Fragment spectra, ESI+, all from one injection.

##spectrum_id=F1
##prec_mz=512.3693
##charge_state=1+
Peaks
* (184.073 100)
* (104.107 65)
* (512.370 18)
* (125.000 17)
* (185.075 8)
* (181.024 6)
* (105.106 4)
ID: Composition C25H55NO7P+; not identified further. Likely class: Glycerophospholipids. Elutes at 5.9 min.
Fragment ions: m/z 104.107 C5H14NO+; m/z 125.000 C2H6O4P+; m/z 181.024 C5H10O5P+; m/z 184.073 C5H15NO4P+; m/z 512.370 C25H55NO7P+ (precursor)

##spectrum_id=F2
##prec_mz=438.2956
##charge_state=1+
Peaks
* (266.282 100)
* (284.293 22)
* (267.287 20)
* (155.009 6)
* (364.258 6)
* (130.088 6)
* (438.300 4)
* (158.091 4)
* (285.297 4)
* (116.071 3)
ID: Tentative: LPE O-16:1 (C21H44NO6P, [M+H]+). The chain is known only by its carbons and double bonds. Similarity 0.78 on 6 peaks. Elutes at 6.1 min.
Fragment ions: m/z 155.009 C3H8O5P+; m/z 266.282 C18H36N+; m/z 284.293 C18H38NO+; m/z 364.258 C18H39NO4P+ (C3H6O2 lost); m/z 438.300 C21H45NO6P+ (precursor)

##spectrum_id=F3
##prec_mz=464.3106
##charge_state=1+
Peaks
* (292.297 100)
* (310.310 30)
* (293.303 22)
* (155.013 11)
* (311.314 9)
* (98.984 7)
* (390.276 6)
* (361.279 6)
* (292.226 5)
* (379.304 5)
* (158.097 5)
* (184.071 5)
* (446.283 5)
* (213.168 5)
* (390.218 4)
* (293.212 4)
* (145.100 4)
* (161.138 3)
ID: Ion C23H47NO6P+, likely [M+H]+ of C23H46NO6P; structure open. Elutes at 6.2 min.
Fragment ions: m/z 98.984 H4O4P+; m/z 158.097 C11H12N+; m/z 292.297 C20H38N+; m/z 310.310 C20H40NO+; m/z 390.276 C20H41NO4P+ (C3H6O2 lost)
Ranked candidates for C23H46NO6P [M+H]+: CCCCCC=CCC=CCCCCCCCCNCCOP(=O)(O)OCC(O)CO (in silico), p=0.14; none of these, p=0.86

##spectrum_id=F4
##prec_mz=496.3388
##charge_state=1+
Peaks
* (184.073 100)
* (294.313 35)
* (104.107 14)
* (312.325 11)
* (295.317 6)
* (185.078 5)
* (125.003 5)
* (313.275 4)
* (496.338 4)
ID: LPC 16:0, C24H50NO7P, [M+H]+; lysophosphatidylcholine by its class-specific fragments. Branching and the place of the chain on the backbone are not determined. Elutes at 6.5 min.
Fragment ions: m/z 104.107 C5H14NO+; m/z 184.073 C5H15NO4P+; m/z 294.313 C20H40N+; m/z 312.325 C20H42NO+; m/z 496.338 C24H51NO7P+ (precursor)

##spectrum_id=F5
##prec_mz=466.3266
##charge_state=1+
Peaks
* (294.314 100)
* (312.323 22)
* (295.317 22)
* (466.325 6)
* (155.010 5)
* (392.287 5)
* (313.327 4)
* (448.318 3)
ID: Ion C23H49NO6P+, likely [M+H]+ of C23H48NO6P; structure open. Elutes at 6.6 min.
Fragment ions: m/z 155.010 C3H8O5P+; m/z 294.314 C20H40N+; m/z 312.323 C20H42NO+; m/z 466.325 C23H49NO6P+ (precursor)
Ranked candidates for C23H48NO6P [M+H]+: CCCCCCCCC=CCCCCCCCCNCCOP(=O)(O)OCC(O)CO (in silico), p=0.09; none of these, p=0.91

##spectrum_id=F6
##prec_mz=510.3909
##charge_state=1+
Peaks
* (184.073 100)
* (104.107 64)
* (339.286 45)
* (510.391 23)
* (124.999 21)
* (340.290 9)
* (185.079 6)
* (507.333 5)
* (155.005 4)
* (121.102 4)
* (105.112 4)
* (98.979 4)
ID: Level 3: C26H56NO6P | [M+H]+ | LPC O-18:0 or isomer. The spectrum gives chain length, not branching or attachment site. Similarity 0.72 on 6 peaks. Elutes at 6.6 min.
Fragment ions: m/z 104.107 C5H14NO+; m/z 124.999 C2H6O4P+; m/z 184.073 C5H15NO4P+; m/z 510.391 C26H57NO6P+ (precursor)

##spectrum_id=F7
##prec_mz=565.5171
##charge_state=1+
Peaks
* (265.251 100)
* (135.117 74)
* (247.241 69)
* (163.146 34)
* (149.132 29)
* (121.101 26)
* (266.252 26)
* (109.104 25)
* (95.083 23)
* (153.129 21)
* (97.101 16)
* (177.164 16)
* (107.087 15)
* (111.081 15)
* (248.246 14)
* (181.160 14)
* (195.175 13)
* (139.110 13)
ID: Composition C36H69O4+; not identified further. Elutes at 7.7 min.
Fragment ions: m/z 97.101 C7H13+; m/z 107.087 C8H11+; m/z 111.081 C7H11O+; m/z 121.101 C9H13+; m/z 135.117 C10H15+; m/z 139.110 C9H15O+; m/z 149.132 C11H17+; m/z 153.129 C10H17O+; m/z 163.146 C12H19+; m/z 177.164 C13H21+; m/z 181.160 C12H21O+; m/z 195.175 C13H23O+; m/z 247.241 C18H31+; m/z 265.251 C18H33O+

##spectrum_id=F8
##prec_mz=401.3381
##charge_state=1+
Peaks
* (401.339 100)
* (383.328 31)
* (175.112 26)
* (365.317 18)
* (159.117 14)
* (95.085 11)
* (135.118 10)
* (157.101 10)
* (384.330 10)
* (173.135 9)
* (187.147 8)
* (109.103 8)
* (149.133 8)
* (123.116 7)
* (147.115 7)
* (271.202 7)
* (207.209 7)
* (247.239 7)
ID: Composition C27H45O2+; not identified further. Elutes at 8.0 min.
Fragment ions: m/z 95.085 C7H11+; m/z 123.116 C9H15+; m/z 135.118 C10H15+; m/z 149.133 C11H17+; m/z 157.101 C12H13+; m/z 159.117 C12H15+; m/z 175.112 C12H15O+; m/z 187.147 C14H19+; m/z 207.209 C15H27+; m/z 247.239 C18H31+; m/z 365.317 C27H41+ (2 H2O lost); m/z 383.328 C27H43O+ (H2O lost); m/z 401.339 C27H45O2+ (precursor)
Ranked candidates for C27H44O2 [M+H]+: 7-Oxocholesterol, CC(C)CCCC(C)C1CCC2C3C(=O)C=C4CC(O)CCC4(C)C3CCC12C, p=0.27; alfacalcidol, C=C1C(=CC=C2CCCC3(C)C2CCC3C(C)CCCC(C)C)CC(O)CC1O, p=0.13; Calcidiol, C=C1CCC(O)CC1=CC=C1CCCC2(C)C1CCC2C(C)CCCC(C)(C)O, p=0.06; none of these, p=0.54

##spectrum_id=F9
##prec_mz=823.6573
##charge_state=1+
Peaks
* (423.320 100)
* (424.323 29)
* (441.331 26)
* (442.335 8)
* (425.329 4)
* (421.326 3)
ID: Composition C54H88NaO4+; not identified further. Likely class: Steroids and steroid derivatives. Elutes at 8.0 min.
Fragment ions: m/z 423.320 C27H44NaO2+; m/z 441.331 C27H46NaO3+

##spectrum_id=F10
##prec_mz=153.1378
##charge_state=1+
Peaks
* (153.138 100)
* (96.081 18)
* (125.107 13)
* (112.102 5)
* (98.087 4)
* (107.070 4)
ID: Composition C9H17N2+; not identified further. Likely class: Azepanes. Elutes at 8.7 min.
Fragment ions: m/z 96.081 C6H10N+ (C3H7N lost); m/z 125.107 C7H13N2+ (C2H4 lost); m/z 153.138 C9H17N2+ (precursor)

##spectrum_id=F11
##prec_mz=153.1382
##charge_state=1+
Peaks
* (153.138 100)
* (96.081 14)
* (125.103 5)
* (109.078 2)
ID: Composition C9H17N2+; not identified further. Likely class: Azepanes. Elutes at 9.3 min.
Fragment ions: m/z 96.081 C6H10N+ (C3H7N lost); m/z 153.138 C9H17N2+ (precursor)

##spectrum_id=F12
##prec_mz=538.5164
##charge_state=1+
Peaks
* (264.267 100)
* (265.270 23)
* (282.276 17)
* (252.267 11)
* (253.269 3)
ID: Fragments are those of a ceramide. Mass fits Cer 18:1;O2/16:0, C34H67NO3, as [M+H]+. Elutes at 9.4 min.
Fragment ions: m/z 252.267 C17H34N+; m/z 264.267 C18H34N+

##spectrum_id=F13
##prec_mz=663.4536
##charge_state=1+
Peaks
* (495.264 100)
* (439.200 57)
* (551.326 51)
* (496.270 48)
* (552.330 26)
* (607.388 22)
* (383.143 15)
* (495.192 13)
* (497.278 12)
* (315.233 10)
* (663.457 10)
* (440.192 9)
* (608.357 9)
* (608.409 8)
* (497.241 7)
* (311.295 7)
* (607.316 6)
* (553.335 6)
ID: Level 3: C42H63O4P | [M+H]+ | Tris(2,4-di-tert-butylphenyl)phosphate or isomer | CC(C)(C)c1ccc(OP(=O)(Oc2ccc(C(C)(C)C)cc2C(C)(C)C)Oc2ccc(C(C)(C)C)cc2C(C)(C)C)c(C(C)(C)C)c1. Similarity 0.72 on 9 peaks. Elutes at 9.9 min.
Fragment ions: m/z 383.143 C22H24O4P+; m/z 439.200 C26H32O4P+; m/z 495.264 C30H40O4P+; m/z 497.278 C30H42O4P+; m/z 551.326 C34H48O4P+; m/z 607.388 C38H56O4P+ (C4H8 lost); m/z 663.457 C42H64O4P+ (precursor)

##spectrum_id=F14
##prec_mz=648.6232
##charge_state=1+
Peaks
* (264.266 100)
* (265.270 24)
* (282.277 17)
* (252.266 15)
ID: Fragments are those of a ceramide. Mass fits Cer 18:1;O2/24:1, C42H81NO3, as [M+H]+. Elutes at 11.5 min.
Fragment ions: m/z 252.266 C17H34N+; m/z 264.266 C18H34N+; m/z 282.277 C18H36NO+

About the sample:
Source given for the study: animalia
Instrument: maXis
Preparation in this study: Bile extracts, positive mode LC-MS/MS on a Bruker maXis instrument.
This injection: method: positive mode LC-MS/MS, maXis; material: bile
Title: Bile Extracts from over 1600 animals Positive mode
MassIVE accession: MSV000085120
